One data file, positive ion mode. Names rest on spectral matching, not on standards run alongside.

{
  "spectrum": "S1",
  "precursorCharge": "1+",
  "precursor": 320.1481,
  "ions": [[151.0381, 100, "C8H7O3+ (C9H15NO2 lost)"], [86.0962, 69, "C5H12N+"], [170.1168, 66, "C9H16NO2+ (C8H6O3 lost)"], [217.0488, 60, "C12H9O4+ (C5H13NO lost)"], [189.0537, 56, "C11H9O3+ (C6H13NO2 lost)"], [187.0383, 56, "C11H7O3+ (C6H15NO2 lost)"], [135.0432, 54], [131.0483, 52, "C9H7O+ (C8H15NO4 lost)"], [159.0434, 47, "C10H7O2+ (C7H15NO3 lost)"], [302.1372, 41, "C17H20NO4+ (H2O lost)"], [188.0454, 39, "C11H8O3+•"], [138.0904, 39, "C8H12NO+ (C9H10O4 lost)"], [161.0587, 35, "C10H9O2+ (C7H13NO3 lost)"], [149.0227, 31, "C8H5O3+ (C9H17NO2 lost)"], [152.1056, 30, "C9H14NO+ (C8H8O4 lost)"], [274.1425, 26, "C16H20NO3+ (CH2O2 lost)"], [123.0431, 22, "C7H7O2+ (C10H15NO3 lost)"], [124.1116, 19, "C8H14N+ (C9H8O5 lost)"]]
}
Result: The ion is C17H22NO5+. Likely class: Benzodioxoles. Estimated probability 1.00. RT = 4.3 min

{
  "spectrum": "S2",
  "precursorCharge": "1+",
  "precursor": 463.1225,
  "ions": [[343.0802, 100, "C18H15O7+ (C4H8O4 lost)"], [427.1015, 36, "C22H19O9+ (2 H2O lost)"], [313.0693, 36, "C17H13O6+ (C5H10O5 lost)"], [445.1116, 24, "C22H21O10+ (H2O lost)"], [344.0840, 20], [463.1219, 19, "C22H23O11+ (precursor)"], [314.0752, 17], [367.0796, 16, "C20H15O7+ (C2H8O4 lost)"], [373.0902, 14, "C19H17O8+ (C3H6O3 lost)"], [409.0908, 11, "C22H17O8+ (3 H2O lost)"], [397.0911, 11, "C21H17O8+ (CH6O3 lost)"], [428.1038, 10], [353.0996, 8, "C20H17O6+ (C2H6O5 lost)"], [328.0572, 8], [381.0959, 7], [327.0847, 7], [446.1152, 7], [325.0691, 5, "C18H13O6+ (C4H10O5 lost)"]]
}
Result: [M+H]+ of C22H22O11. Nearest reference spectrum Scoparin, COc1cc(-c2cc(=O)c3c(O)cc(O)c(C4OC(CO)C(O)C(O)C4O)c3o2)ccc1O; the fit is partial, so an isomer is as likely. Could also be Isoscoparin (COc1cc(-c2cc(=O)c3c(O)c(C4OC(CO)C(O)C(O)C4O)c(O)cc3o2)ccc1O). Compound class: Phenylpropanoids and polyketides > Flavonoids. RT = 3.9 min

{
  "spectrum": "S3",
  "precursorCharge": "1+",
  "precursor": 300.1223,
  "ions": [[282.1112, 100, "C17H16NO3+ (H2O lost)"], [255.1008, 92, "C16H15O3+ (CH3NO lost)"], [201.0538, 36, "C12H9O3+ (C5H9NO lost)"], [135.0434, 30], [197.0946, 26, "C14H13O+ (C3H5NO3 lost)"], [229.0490, 26, "C13H9O4+ (C4H9N lost)"], [286.0476, 23], [283.1130, 19], [143.0490, 14, "C10H7O+ (C7H11NO3 lost)"], [300.1204, 14, "C17H18NO4+ (precursor)"], [256.1046, 13], [149.0216, 13, "C8H5O3+ (C9H13NO lost)"], [173.0592, 12, "C11H9O2+ (C6H9NO2 lost)"], [191.1155, 12], [258.0519, 11], [225.0909, 11, "C15H13O2+ (C2H5NO2 lost)"], [227.1034, 10], [171.0451, 10]]
}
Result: C17H18NO4+; most likely C17H17NO4 as [M+H]+. No structure assigned. Estimated probability 0.89. RT = 4.2 min

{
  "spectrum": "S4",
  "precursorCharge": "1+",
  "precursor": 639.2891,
  "ions": [[302.1373, 100, "C17H20NO4+"], [170.1168, 46, "C9H16NO2+"], [320.1477, 40, "C17H22NO5+"], [303.1406, 19], [321.1520, 7], [217.0485, 7, "C12H9O4+"], [189.0535, 6, "C11H9O3+"], [86.0962, 5, "C5H12N+"], [171.1193, 4], [274.1422, 4, "C16H20NO3+"], [151.0380, 3], [112.0750, 3], [152.1064, 2]]
}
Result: The ion is C34H43N2O10+. Likely class: Benzodioxoles. This ion alone may not settle the call. Estimated probability 0.96. RT = 4.3 min

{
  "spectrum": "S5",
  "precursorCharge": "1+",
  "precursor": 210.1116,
  "ions": [[164.1058, 100, "C10H14NO+ (CH2O2 lost)"], [97.0283, 64, "C5H5O2+ (C6H11NO lost)"], [210.1117, 41, "C11H16NO3+ (precursor)"], [125.0224, 24, "C6H5O3+ (C5H11N lost)"], [208.1884, 12], [136.1117, 11, "C9H14N+ (C2H2O3 lost)"], [165.1081, 9], [108.0445, 7, "C6H6NO+ (C5H10O2 lost)"], [86.0959, 7, "C5H12N+ (C6H4O3 lost)"], [84.0801, 6, "C5H10N+ (C6H6O3 lost)"], [107.0121, 6], [112.0755, 6, "C6H10NO+ (C5H6O2 lost)"], [134.0963, 6, "C9H12N+ (C2H4O3 lost)"], [81.0330, 6, "C5H5O+ (C6H11NO2 lost)"], [192.1017, 5, "C11H14NO2+ (H2O lost)"], [96.0442, 5, "C5H6NO+ (C6H10O2 lost)"], [124.1113, 4], [125.1161, 3]]
}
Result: The ion is C11H16NO3+. Estimated probability 1.00. RT = 3.9 min

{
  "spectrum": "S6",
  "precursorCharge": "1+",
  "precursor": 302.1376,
  "ions": [[188.0464, 100, "C11H8O3+•"], [215.0330, 85, "C12H7O4+ (C5H13N lost)"], [131.0479, 72, "C9H7O+ (C8H13NO3 lost)"], [135.0430, 67], [189.0542, 63, "C11H9O3+ (C6H11NO lost)"], [159.0424, 55, "C10H7O2+ (C7H13NO2 lost)"], [282.1124, 55], [302.1370, 47], [255.0992, 46, "C16H15O3+ (CH5NO lost)"], [187.0388, 45, "C11H7O3+ (C6H13NO lost)"], [112.0751, 44, "C6H10NO+ (C11H10O3 lost)"], [149.0224, 44, "C8H5O3+ (C9H15NO lost)"], [201.0540, 41, "C12H9O3+ (C5H11NO lost)"], [217.0477, 40, "C12H9O4+ (C5H11N lost)"], [161.0581, 38, "C10H9O2+ (C7H11NO2 lost)"], [199.0400, 35], [138.0905, 34, "C8H12NO+ (C9H8O3 lost)"], [273.1370, 28]]
}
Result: The ion is C17H20NO4+. Estimated probability 1.00. RT = 4.3 min

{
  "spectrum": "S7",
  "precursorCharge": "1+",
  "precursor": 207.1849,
  "ions": [[207.1846, 100, "C13H23N2+ (precursor)"], [124.1114, 47, "C8H14N+ (C5H9N lost)"], [138.1267, 33, "C9H16N+ (C4H7N lost)"], [122.0950, 8, "C8H12N+ (C5H11N lost)"], [164.1070, 2], [96.0807, 2, "C6H10N+ (C7H13N lost)"], [125.1139, 2], [139.1301, 2], [152.1426, 2], [98.0958, 1], [110.0965, 1], [70.0651, 1], [177.0175, 1]]
}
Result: The ion is C13H23N2+. Estimated probability 0.96. RT = 3.9 min

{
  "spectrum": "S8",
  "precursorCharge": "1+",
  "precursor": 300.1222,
  "ions": [[255.1004, 100, "C16H15O3+ (CH3NO lost)"], [282.1112, 96, "C17H16NO3+ (H2O lost)"], [229.0486, 36, "C13H9O4+ (C4H9N lost)"], [135.0431, 23], [197.0952, 18, "C14H13O+ (C3H5NO3 lost)"], [283.1131, 17], [300.1214, 15, "C17H18NO4+ (precursor)"], [256.1036, 13], [225.0896, 11, "C15H13O2+ (C2H5NO2 lost)"], [227.1066, 11, "C15H15O2+ (C2H3NO2 lost)"], [149.0222, 7, "C8H5O3+ (C9H13NO lost)"], [173.0588, 7, "C11H9O2+ (C6H9NO2 lost)"], [201.0537, 6, "C12H9O3+ (C5H9NO lost)"], [169.1003, 6, "C13H13+ (C4H5NO4 lost)"], [199.0388, 6, "C12H7O3+ (C5H11NO lost)"], [257.0781, 6], [254.0930, 5], [207.0806, 5, "C15H11O+ (C2H7NO3 lost)"]]
}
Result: C17H18NO4+; most likely C17H17NO4 as [M+H]+. No structure assigned. Estimated probability 0.90. RT = 4.2 min

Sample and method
Source given for the study: food metagenome
Mass spectrometer: maXis
Preparation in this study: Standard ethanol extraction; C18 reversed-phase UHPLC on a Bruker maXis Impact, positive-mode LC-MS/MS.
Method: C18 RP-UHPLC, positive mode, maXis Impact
Extract: ethanol
Project: GFOP - Food - Plate10 complex condiments
Tags: Global FoodOmics, GFOP, food, complex, condiment, metabolome
